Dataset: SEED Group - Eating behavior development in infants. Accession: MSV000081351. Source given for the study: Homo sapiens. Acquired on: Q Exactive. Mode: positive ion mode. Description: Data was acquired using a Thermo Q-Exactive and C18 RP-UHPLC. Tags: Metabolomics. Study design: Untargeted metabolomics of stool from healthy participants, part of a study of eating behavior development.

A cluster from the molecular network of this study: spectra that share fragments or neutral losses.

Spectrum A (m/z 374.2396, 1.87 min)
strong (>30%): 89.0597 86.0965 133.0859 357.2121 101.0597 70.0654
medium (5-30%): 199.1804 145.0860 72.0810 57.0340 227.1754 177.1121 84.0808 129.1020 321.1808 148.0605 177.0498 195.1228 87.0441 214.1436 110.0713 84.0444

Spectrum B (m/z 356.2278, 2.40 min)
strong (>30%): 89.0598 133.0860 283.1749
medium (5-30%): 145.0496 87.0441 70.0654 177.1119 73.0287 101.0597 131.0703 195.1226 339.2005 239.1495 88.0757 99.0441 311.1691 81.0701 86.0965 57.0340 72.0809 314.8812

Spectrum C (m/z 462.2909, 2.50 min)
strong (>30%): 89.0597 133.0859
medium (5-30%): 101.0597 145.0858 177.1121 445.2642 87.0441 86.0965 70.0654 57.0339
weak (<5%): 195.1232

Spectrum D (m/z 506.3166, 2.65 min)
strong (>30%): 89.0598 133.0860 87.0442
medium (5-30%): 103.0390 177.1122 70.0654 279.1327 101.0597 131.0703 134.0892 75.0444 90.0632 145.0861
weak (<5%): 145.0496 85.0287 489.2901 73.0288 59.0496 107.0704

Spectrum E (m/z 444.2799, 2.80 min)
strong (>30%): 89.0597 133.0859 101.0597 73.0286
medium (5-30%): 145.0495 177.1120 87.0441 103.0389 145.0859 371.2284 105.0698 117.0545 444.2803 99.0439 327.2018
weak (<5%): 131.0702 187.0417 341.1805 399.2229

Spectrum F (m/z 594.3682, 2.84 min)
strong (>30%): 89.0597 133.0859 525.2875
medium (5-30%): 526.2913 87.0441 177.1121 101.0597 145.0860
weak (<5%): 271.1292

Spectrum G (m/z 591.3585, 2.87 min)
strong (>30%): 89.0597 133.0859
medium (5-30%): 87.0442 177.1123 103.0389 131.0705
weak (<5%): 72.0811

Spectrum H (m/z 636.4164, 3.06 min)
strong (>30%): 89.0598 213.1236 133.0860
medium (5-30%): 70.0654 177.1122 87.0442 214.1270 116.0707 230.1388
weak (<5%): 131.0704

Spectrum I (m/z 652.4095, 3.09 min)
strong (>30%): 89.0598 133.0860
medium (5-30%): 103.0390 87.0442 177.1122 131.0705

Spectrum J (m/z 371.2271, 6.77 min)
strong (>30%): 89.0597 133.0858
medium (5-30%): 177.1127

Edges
I - G: 61.0510 (+C2H7NO)
I - D: 146.0929 (+C7H14O3)
I - J: 281.1824 (+C12H27NO6)
H - G: 45.0579 (+C2H7N)
D - C: 44.0256 (+C2H4O)
D - E: 62.0367 (+C2H6O2)
D - B: 150.0887 (+C6H14O4)
F - C: 132.0773 (+C6H12O3)
C - A: 88.0514 (+C4H8O2)

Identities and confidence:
I: C28H58O15, [M+NH4]+: HO-PEG14-OH or an isomer (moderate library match). OCCOCCOCCOCCOCCOCCOCCOCCOCCOCCOCCOCCOCCOCCO
G: [M+H]+ of C26H54O14. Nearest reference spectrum HO-PEG13-OH, OCCOCCOCCOCCOCCOCCOCCOCCOCCOCCOCCOCCOCCO; the fit is partial, so an isomer is as likely.
D: Likely formula C21H44O12 ([M+NH4]+, ion C21H48NO12+). (p = 0.97)
J: C16H34O9, seen as [M+H]+; assigned to Octaethylene glycol, OCCOCCOCCOCCOCCOCCOCCOCCO. Likely class: Organooxygen compounds. (p = 0.91)
H: Ion formula C28H62NO14+; adduct and structure open.
C: Ion formula C19H44NO11+; adduct and structure open. Likely class: Glycerolipids.
E: Likely formula C19H38O10 ([M+NH4]+, ion C19H42NO10+).
B: Ion formula probably C15H34NO8+. Another ion of the same compound would help confirm this.
F: Likely formula C25H52O14 ([M+NH4]+, ion C25H56NO14+). Likely class: Glycerolipids.
A: Ion formula C15H36NO9+; adduct and structure open. (p = 0.99)
